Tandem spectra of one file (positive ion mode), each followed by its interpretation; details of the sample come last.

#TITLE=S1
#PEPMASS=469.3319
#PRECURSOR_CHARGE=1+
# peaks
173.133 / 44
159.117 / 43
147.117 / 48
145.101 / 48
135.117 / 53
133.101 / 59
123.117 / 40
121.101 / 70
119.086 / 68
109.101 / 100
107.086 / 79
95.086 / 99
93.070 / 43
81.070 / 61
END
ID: C30H45O4+; most likely C30H44O4 as [M+H]+. No structure assigned. Retention 4.8 min.
Peak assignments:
- 81.070: C6H9+
- 93.070: C7H9+
- 95.086: C7H11+
- 107.086: C8H11+
- 109.101: C8H13+
- 119.086: C9H11+
- 173.133: C13H17+
Structure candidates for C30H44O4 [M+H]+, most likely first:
- 0.07 CC1(C(=O)O)CCC2(C)CCC3(C)C(=C2C1)CC(=O)C1C2(C)CCC(=O)C(C)(C)C2CCC13C
- 0.03 CC1(C)CCC23CCC4(C)C(CCC5C6(C)CC(=O)C(=O)C(C)(C)C6CCC54C)C2C1OC3=O
- 0.90 not listed

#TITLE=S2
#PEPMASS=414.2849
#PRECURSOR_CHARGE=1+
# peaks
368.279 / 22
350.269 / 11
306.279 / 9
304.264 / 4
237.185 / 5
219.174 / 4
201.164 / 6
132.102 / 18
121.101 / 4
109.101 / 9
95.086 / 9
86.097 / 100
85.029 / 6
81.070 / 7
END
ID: C22H40NO6+; most likely C22H39NO6 as [M+H]+. No structure assigned. Retention 5.0 min.
Peak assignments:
- 81.070: C6H9+
- 85.029: C4H5O2+
- 86.097: C5H12N+
- 95.086: C7H11+
- 109.101: C8H13+
- 132.102: C6H14NO2+
- 201.164: C15H21+
- 219.174: C15H23O+
- 237.185: C15H25O2+
- 304.264: C20H34NO+
- 306.279: C20H36NO+
- 350.269: C21H36NO3+
- 368.279: C21H38NO4+

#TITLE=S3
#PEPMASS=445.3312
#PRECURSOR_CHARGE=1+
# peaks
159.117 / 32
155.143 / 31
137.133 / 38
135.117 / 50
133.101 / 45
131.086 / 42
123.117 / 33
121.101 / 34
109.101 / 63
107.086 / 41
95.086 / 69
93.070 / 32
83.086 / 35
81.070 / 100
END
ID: Ion formula C28H45O4+; adduct and structure open. Retention 5.0 min.
Peak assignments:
- 81.070: C6H9+
- 83.086: C6H11+
- 93.070: C7H9+
- 95.086: C7H11+
- 107.086: C8H11+
- 109.101: C8H13+
- 137.133: C10H17+
- 155.143: C10H19O+

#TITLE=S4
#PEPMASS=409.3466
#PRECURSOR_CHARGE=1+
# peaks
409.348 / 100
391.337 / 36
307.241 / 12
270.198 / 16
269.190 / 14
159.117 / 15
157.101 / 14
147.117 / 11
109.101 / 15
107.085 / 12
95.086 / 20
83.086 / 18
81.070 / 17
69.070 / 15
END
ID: Ion formula C29H45O+; adduct and structure open. Likely class: Steroids and steroid derivatives. Retention 4.7 min.
Peak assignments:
- 69.070: C5H9+
- 81.070: C6H9+
- 83.086: C6H11+
- 95.086: C7H11+
- 107.085: C8H11+
- 109.101: C8H13+
- 157.101: C12H13+
- 269.190: C19H25O+
- 270.198: C19H26O+•
- 307.241: C23H31+
- 391.337: C29H43+
- 409.348: precursor

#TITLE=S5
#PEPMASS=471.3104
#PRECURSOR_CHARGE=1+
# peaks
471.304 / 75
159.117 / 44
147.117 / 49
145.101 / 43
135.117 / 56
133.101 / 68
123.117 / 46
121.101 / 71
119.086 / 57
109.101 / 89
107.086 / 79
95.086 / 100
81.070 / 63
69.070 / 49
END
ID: Level 3: related to the [M+H]+ ion of a known compound, CC1(C(=O)O)CCC2(C)CCC3(C)C(=C2C1)CC(=O)C1C2(C)CCC(=O)C(C)(C)C2CCC13C, with +O -CH2 (+1.9793 Da). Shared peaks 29, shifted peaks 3. Ion C29H43O5+, neutral C29H42O5. The formula is firmer than the structure. Retention 4.7 min.
Peak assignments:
- 69.070: C5H9+
- 81.070: C6H9+
- 95.086: C7H11+
- 107.086: C8H11+
- 109.101: C8H13+
- 119.086: C9H11+

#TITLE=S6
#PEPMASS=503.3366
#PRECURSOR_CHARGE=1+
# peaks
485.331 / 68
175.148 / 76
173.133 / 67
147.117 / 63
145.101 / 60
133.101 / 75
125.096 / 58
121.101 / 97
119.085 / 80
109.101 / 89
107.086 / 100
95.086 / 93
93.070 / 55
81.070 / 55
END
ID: Ion formula C30H47O6+; adduct and structure open. Retention 4.6 min.
Peak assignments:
- 81.070: C6H9+
- 93.070: C7H9+
- 95.086: C7H11+
- 107.086: C8H11+
- 109.101: C8H13+
- 119.085: C9H11+
- 125.096: C8H13O+
- 173.133: C13H17+
- 175.148: C13H19+

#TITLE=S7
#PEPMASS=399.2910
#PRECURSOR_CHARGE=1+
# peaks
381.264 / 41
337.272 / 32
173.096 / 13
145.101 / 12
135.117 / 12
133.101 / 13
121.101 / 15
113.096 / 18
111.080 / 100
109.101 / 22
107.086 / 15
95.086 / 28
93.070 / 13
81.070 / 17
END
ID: Ion formula C26H39O3+; adduct and structure open. Retention 4.8 min.
Peak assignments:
- 81.070: C6H9+
- 93.070: C7H9+
- 95.086: C7H11+
- 107.086: C8H11+
- 109.101: C8H13+
- 111.080: C7H11O+
- 113.096: C7H13O+
- 173.096: C12H13O+

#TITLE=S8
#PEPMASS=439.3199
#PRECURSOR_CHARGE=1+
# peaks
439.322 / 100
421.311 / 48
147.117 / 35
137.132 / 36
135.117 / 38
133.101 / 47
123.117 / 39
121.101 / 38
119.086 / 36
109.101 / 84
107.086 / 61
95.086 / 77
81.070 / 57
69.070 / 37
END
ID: Level 3: related to the [M+H]+ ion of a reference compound, CC(=CCCC(C)C1CCC2(C)C3=CCC4C(C)(C)C(=O)CCC4(C)C3CCC12C)C(=O)O, with -CH4 (-16.0313 Da). (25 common, 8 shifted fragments) Ion C29H43O3+, neutral C29H42O3. The link is tentative. Retention 4.9 min.
Peak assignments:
- 69.070: C5H9+
- 81.070: C6H9+
- 95.086: C7H11+
- 107.086: C8H11+
- 109.101: C8H13+
- 119.086: C9H11+
- 137.132: C10H17+
- 421.311: C29H41O2+
- 439.322: precursor

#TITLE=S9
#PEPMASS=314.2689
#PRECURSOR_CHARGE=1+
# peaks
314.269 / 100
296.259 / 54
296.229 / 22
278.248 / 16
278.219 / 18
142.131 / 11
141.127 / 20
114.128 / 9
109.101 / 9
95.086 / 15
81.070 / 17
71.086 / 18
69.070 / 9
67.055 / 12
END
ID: Ion formula C18H36NO3+; adduct and structure open. Retention 4.8 min.
Peak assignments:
- 67.055: C5H7+
- 69.070: C5H9+
- 71.086: C5H11+
- 81.070: C6H9+
- 95.086: C7H11+
- 109.101: C8H13+
- 114.128: C7H16N+
- 141.127: C9H17O+
- 278.248: C18H32NO+
- 296.259: C18H34NO2+
- 314.269: precursor

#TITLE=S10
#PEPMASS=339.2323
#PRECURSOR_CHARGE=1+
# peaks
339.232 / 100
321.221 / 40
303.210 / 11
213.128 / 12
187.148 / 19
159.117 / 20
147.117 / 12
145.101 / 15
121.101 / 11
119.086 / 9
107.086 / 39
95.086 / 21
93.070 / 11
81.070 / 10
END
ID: Ion formula probably C23H31O2+. Retention 5.0 min.
Peak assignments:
- 81.070: C6H9+
- 93.070: C7H9+
- 95.086: C7H11+
- 107.086: C8H11+
- 119.086: C9H11+
- 187.148: C14H19+
- 213.128: C15H17O+
- 303.210: C23H27+
- 321.221: C23H29O+
- 339.232: precursor
Structure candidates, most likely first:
- 0.08 Rostafuroxin, CC12CCC(O)CC1CCC1C2CCC2(C)C(O)(c3ccoc3)CCC12O as [M+H-2H2O]+
- 0.05 Digitoxigenin, CC12CCC(O)CC1CCC1C2CCC2(C)C(C3=CC(=O)OC3)CCC12O as [M+H-2H2O]+
- 0.04 beta-Anhydroepidigitoxigenin, CC12CCC3C(CCC4CC(O)CCC43C)C1=CCC2C1=CC(=O)OC1 as [M+H-H2O]+
- 0.83 not listed

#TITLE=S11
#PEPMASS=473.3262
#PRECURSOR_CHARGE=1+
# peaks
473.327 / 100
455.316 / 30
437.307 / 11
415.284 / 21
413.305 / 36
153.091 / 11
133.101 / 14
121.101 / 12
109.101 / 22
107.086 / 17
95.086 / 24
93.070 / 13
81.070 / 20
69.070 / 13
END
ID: Ion formula C29H45O5+; adduct and structure open. Retention 4.7 min.
Peak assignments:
- 69.070: C5H9+
- 81.070: C6H9+
- 93.070: C7H9+
- 95.086: C7H11+
- 107.086: C8H11+
- 109.101: C8H13+
- 153.091: C9H13O2+
- 413.305: C27H41O3+
- 415.284: C26H39O4+
- 455.316: C29H43O4+
- 473.327: precursor

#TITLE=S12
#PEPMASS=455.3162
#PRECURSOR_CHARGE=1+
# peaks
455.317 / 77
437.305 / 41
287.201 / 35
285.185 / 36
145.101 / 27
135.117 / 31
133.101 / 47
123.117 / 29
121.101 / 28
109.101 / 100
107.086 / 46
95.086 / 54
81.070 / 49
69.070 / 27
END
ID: Level 3: related to the [M+H-H2O]+ ion of enoxolone, CC1(C(=O)O)CCC2(C)CCC3(C)C(=CC(=O)C4C5(C)CCC(O)C(C)(C)C5CCC43C)C2C1, with +O -CH2 (+1.9793 Da). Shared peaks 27, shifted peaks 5. That gives C29H43O4+. The link is tentative. May be an in-source fragment of S11. Retention 4.7 min.
Peak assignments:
- 69.070: C5H9+
- 81.070: C6H9+
- 95.086: C7H11+
- 107.086: C8H11+
- 109.101: C8H13+
- 287.201: C19H27O2+
- 437.305: C29H41O3+
- 455.317: precursor

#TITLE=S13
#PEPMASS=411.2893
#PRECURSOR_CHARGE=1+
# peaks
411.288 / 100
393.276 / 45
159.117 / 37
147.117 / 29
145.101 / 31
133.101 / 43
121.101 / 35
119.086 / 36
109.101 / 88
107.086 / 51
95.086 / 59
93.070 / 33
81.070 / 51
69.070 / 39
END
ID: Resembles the [M+H-H2O]+ spectrum of enoxolone (CC1(C(=O)O)CCC2(C)CCC3(C)C(=CC(=O)C4C5(C)CCC(O)C(C)(C)C5CCC43C)C2C1, m/z 453.3363); the precursor differs by -C3H6. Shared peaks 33, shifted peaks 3. That gives C27H39O3+. Treat the relationship as a lead only. Retention 4.9 min.
Peak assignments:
- 69.070: C5H9+
- 81.070: C6H9+
- 93.070: C7H9+
- 95.086: C7H11+
- 107.086: C8H11+
- 109.101: C8H13+
- 119.086: C9H11+
- 411.288: precursor

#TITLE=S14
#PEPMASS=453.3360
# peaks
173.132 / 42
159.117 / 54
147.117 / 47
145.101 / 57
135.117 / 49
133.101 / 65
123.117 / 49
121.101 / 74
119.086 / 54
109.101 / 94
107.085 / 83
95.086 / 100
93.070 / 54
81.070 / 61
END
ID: No confident match or formula. Retention 4.8 min.

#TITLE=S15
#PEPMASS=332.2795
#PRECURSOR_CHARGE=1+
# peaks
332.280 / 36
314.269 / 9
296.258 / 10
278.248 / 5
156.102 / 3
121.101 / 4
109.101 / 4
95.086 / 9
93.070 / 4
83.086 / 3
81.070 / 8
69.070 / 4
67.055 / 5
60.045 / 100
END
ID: C18H38NO4+; most likely C18H37NO4 as [M+H]+. No structure assigned. Retention 4.9 min.
Peak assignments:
- 60.045: C2H6NO+
- 67.055: C5H7+
- 81.070: C6H9+
- 93.070: C7H9+
- 95.086: C7H11+
- 109.101: C8H13+
- 278.248: C18H32NO+
- 296.258: C18H34NO2+
- 314.269: C18H36NO3+
- 332.280: precursor
Structure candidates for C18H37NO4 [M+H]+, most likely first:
- 0.14 OCC(O)CCCCCCCCCCC1CCC(O)C(CO)N1
- 0.86 not listed

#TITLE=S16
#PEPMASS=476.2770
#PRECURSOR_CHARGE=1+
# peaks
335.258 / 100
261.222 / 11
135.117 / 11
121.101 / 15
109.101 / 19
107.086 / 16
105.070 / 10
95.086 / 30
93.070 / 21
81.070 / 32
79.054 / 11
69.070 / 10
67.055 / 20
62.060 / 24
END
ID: Level 3: LPE 18:3 | C23H42NO7P | [M+H]+. Retention 5.0 min.
Peak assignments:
- 62.060: C2H8NO+
- 67.055: C5H7+
- 69.070: C5H9+
- 79.054: C6H7+
- 81.070: C6H9+
- 93.070: C7H9+
- 95.086: C7H11+
- 105.070: C8H9+
- 107.086: C8H11+
- 109.101: C8H13+
- 261.222: C18H29O+
- 335.258: C21H35O3+

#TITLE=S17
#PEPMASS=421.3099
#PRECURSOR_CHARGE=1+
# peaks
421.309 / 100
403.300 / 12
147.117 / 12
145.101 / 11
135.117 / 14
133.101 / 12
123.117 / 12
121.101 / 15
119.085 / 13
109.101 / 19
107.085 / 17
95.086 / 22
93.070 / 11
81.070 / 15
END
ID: Ion formula C29H41O2+; adduct and structure open. Retention 4.8 min.
Peak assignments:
- 81.070: C6H9+
- 93.070: C7H9+
- 95.086: C7H11+
- 107.085: C8H11+
- 109.101: C8H13+
- 119.085: C9H11+
- 403.300: C29H39O+
- 421.309: precursor

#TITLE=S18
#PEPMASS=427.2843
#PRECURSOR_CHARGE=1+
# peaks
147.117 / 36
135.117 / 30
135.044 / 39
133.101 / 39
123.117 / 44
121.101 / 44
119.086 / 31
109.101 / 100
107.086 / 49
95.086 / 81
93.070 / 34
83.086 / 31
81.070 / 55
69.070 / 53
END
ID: Ion formula probably C27H39O4+. Retention 4.9 min.
Peak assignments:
- 69.070: C5H9+
- 81.070: C6H9+
- 83.086: C6H11+
- 93.070: C7H9+
- 95.086: C7H11+
- 107.086: C8H11+
- 109.101: C8H13+
- 119.086: C9H11+
- 135.044: C8H7O2+

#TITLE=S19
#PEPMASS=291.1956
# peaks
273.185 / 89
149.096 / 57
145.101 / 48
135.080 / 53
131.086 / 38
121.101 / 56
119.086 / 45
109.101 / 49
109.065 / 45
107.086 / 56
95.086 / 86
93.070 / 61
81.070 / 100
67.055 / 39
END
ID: Unassigned. Retention 4.6 min.

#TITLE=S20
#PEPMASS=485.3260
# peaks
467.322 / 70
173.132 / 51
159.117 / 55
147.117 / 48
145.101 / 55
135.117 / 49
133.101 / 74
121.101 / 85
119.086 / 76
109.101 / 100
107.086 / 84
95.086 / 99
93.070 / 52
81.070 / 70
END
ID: Unassigned. Retention 4.7 min.

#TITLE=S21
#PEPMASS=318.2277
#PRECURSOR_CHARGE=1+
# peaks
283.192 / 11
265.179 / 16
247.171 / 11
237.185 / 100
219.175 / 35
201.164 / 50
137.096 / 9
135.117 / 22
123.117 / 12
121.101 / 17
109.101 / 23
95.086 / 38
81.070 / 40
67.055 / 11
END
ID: C16H32NO5+; most likely C16H28O5 as [M+NH4]+. No structure assigned. Retention 4.6 min.
Peak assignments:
- 67.055: C5H7+
- 81.070: C6H9+
- 95.086: C7H11+
- 109.101: C8H13+
- 137.096: C9H13O+
- 201.164: C15H21+
- 219.175: C15H23O+
- 237.185: C15H25O2+
- 265.179: C16H25O3+

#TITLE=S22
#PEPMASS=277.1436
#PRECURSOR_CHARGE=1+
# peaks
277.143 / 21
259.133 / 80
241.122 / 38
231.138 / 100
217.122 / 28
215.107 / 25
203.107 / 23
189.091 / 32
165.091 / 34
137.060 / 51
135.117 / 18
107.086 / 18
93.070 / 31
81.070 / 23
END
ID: Ion formula C16H21O4+; adduct and structure open. Retention 5.1 min.
Peak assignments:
- 81.070: C6H9+
- 93.070: C7H9+
- 107.086: C8H11+
- 137.060: C8H9O2+
- 165.091: C10H13O2+
- 189.091: C12H13O2+
- 203.107: C13H15O2+
- 215.107: C14H15O2+
- 217.122: C14H17O2+
- 231.138: C15H19O2+
- 241.122: C16H17O2+
- 259.133: C16H19O3+
- 277.143: precursor
Structure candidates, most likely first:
- 0.11 CC1=C(C)C(=O)C(CCC2(C)CCC(=O)O2)=C(C)C1=O as [M+H]+
- 0.07 CC(=CCC1=C(C)C(=O)C(C)=C(C)C1=O)CCC(=O)O as [M+H]+
- 0.06 Tocopheronic acid, CC1=C(C)C(=O)C(CCC(C)(O)CCC(=O)O)=C(C)C1=O as [M+H-H2O]+
- 0.76 not listed

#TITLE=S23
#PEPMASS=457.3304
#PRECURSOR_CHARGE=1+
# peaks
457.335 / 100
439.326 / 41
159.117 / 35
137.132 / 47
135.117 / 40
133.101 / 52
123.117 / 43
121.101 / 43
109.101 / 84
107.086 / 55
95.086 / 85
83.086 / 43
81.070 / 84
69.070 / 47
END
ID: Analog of Ergosterol peroxide (CC(C)C(C)C=CC(C)C1CCC2C1(C)CCC1C23C=CC2(CC(O)CCC12C)OO3); mass difference +27.9949, +CO. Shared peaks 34, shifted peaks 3. So [M+H]+ of C29H44O4. The scaffold is a hypothesis. Retention 4.7 min.
Peak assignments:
- 69.070: C5H9+
- 81.070: C6H9+
- 83.086: C6H11+
- 95.086: C7H11+
- 107.086: C8H11+
- 109.101: C8H13+
- 137.132: C10H17+
- 457.335: precursor

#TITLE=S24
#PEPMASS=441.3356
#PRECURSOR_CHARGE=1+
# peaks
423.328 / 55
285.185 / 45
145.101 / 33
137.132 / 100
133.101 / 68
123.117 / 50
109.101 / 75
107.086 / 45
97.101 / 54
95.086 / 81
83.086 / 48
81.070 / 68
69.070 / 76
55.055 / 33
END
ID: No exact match. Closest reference: Ergosterol peroxide, CC(C)C(C)C=CC(C)C1CCC2C1(C)CCC1C23C=CC2(CC(O)CCC12C)OO3 ([M+H]+ 429.3363), shifted by +12.0000 (+C). (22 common, 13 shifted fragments) That gives C29H44O3 ([M+H]+). Treat the relationship as a lead only. Retention 4.9 min.
Peak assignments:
- 55.055: C4H7+
- 69.070: C5H9+
- 81.070: C6H9+
- 83.086: C6H11+
- 95.086: C7H11+
- 97.101: C7H13+
- 107.086: C8H11+
- 109.101: C8H13+
- 137.132: C10H17+

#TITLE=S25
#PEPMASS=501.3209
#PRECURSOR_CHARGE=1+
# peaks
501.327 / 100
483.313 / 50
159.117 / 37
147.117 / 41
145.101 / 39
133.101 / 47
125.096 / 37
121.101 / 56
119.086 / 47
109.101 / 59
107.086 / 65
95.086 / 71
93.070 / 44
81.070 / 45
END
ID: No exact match. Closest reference: Alisol C monoacetate, CC(=O)OC(CC(C)C1=C2CC(O)C3C4(C)CCC(=O)C(C)(C)C4CCC3(C)C2(C)CC1=O)C1OC1(C)C ([M+H]+ 529.3524), shifted by -28.0313 (-C2H4). (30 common, 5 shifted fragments) Ion C30H45O6+, neutral C30H44O6. The formula is firmer than the structure. Retention 4.8 min.
Peak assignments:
- 81.070: C6H9+
- 93.070: C7H9+
- 95.086: C7H11+
- 107.086: C8H11+
- 109.101: C8H13+
- 119.086: C9H11+
- 501.327: precursor

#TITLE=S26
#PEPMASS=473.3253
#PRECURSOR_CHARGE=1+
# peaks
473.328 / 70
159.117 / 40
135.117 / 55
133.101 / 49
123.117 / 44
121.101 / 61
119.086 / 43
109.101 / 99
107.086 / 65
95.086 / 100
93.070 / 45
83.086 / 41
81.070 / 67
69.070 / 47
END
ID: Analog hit: alisol A 24-acetate | CC(=O)OC(C(O)CC(C)C1=C2CC(O)C3C4(C)CCC(=O)C(C)(C)C4CCC3(C)C2(C)CC1)C(C)(C)O | [M+H-H2O]+ | delta -42.0470 | -C3H6. 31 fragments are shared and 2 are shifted. That gives C29H45O5+. The link is tentative. Retention 5.1 min.
Peak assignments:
- 69.070: C5H9+
- 81.070: C6H9+
- 93.070: C7H9+
- 95.086: C7H11+
- 107.086: C8H11+
- 109.101: C8H13+
- 119.086: C9H11+
- 473.328: precursor

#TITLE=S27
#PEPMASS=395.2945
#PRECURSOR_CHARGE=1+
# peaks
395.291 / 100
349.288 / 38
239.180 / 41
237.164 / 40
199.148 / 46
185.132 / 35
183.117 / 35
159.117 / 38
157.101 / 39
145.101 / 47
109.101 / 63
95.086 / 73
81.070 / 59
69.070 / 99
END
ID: No confident match or formula. Retention 4.9 min.

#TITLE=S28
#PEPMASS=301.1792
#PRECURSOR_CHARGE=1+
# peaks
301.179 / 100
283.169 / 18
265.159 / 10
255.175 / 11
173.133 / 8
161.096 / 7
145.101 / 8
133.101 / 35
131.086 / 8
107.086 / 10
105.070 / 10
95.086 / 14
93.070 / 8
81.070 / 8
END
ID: Ion formula C19H25O3+; adduct and structure open. Retention 4.8 min.
Peak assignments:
- 81.070: C6H9+
- 93.070: C7H9+
- 95.086: C7H11+
- 105.070: C8H9+
- 107.086: C8H11+
- 161.096: C11H13O+
- 173.133: C13H17+
- 255.175: C18H23O+
- 265.159: C19H21O+
- 283.169: C19H23O2+
- 301.179: precursor

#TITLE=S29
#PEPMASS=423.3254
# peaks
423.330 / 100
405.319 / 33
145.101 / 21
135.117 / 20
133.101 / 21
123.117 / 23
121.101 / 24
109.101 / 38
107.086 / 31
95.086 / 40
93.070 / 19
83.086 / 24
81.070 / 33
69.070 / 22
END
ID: Not annotated. Retention 4.8 min.

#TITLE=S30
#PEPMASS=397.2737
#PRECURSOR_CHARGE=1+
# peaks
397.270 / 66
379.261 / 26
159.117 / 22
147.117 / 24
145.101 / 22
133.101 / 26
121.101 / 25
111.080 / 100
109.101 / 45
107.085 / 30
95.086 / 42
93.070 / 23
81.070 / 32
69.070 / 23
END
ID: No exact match. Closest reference: enoxolone, CC1(C(=O)O)CCC2(C)CCC3(C)C(=CC(=O)C4C5(C)CCC(O)C(C)(C)C5CCC43C)C2C1 ([M+H-H2O]+ 453.3363), shifted by -56.0626 (-C4H8). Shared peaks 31, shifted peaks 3. That gives C26H37O3+. Treat the relationship as a lead only. Retention 4.9 min.
Peak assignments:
- 69.070: C5H9+
- 81.070: C6H9+
- 93.070: C7H9+
- 95.086: C7H11+
- 107.085: C8H11+
- 109.101: C8H13+
- 397.270: precursor

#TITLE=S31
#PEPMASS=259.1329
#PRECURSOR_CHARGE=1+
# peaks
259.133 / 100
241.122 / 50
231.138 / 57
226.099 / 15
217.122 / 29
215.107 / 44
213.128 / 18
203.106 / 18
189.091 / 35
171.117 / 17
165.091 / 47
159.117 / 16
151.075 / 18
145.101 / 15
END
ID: Ion formula C16H19O3+; adduct and structure open. Retention 5.1 min.
Peak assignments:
- 151.075: C9H11O2+
- 165.091: C10H13O2+
- 171.117: C13H15+
- 189.091: C12H13O2+
- 203.106: C13H15O2+
- 213.128: C15H17O+
- 215.107: C14H15O2+
- 217.122: C14H17O2+
- 226.099: C15H14O2+•
- 231.138: C15H19O2+
- 241.122: C16H17O2+
- 259.133: precursor

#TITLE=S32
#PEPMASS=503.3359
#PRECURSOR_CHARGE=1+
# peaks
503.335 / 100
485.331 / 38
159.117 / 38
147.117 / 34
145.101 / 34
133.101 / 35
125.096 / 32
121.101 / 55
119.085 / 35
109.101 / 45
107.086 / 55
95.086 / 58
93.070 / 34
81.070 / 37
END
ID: Ion formula C30H47O6+; adduct and structure open. Retention 5.0 min.
Peak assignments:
- 81.070: C6H9+
- 93.070: C7H9+
- 95.086: C7H11+
- 107.086: C8H11+
- 109.101: C8H13+
- 119.085: C9H11+
- 125.096: C8H13O+
- 503.335: precursor

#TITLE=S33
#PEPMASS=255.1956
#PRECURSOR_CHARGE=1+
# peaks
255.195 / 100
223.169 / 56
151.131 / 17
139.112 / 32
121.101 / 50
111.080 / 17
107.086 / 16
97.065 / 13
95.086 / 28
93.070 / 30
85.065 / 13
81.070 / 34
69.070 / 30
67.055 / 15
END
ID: Ion formula C15H27O3+; adduct and structure open. Retention 5.0 min.
Peak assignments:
- 67.055: C5H7+
- 69.070: C5H9+
- 81.070: C6H9+
- 85.065: C5H9O+
- 93.070: C7H9+
- 95.086: C7H11+
- 97.065: C6H9O+
- 107.086: C8H11+
- 111.080: C7H11O+
- 139.112: C9H15O+
- 223.169: C14H23O2+
- 255.195: precursor
Structure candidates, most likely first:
- 0.19 6-Acetoxydihydrotheaspirane, CC(=O)OC1(C)CCCC(C)(C)C12CCC(C)O2 as [M+H]+
- 0.06 Pentadecanedioic acid, O=C(O)CCCCCCCCCCCCCC(=O)O as [M+H-H2O]+
- 0.04 14-methoxy-14-oxotetradecanoic acid, COC(=O)CCCCCCCCCCCCC(=O)O as [M+H-H2O]+
- 0.03 10-O-butyl 1-O-methyl decanedioate, CCCCOC(=O)CCCCCCCCC(=O)OC as [M+H-H2O]+
- 0.68 not listed

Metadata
Source given for the study: environmental samples
Mass spectrometer: Q Exactive
Preparation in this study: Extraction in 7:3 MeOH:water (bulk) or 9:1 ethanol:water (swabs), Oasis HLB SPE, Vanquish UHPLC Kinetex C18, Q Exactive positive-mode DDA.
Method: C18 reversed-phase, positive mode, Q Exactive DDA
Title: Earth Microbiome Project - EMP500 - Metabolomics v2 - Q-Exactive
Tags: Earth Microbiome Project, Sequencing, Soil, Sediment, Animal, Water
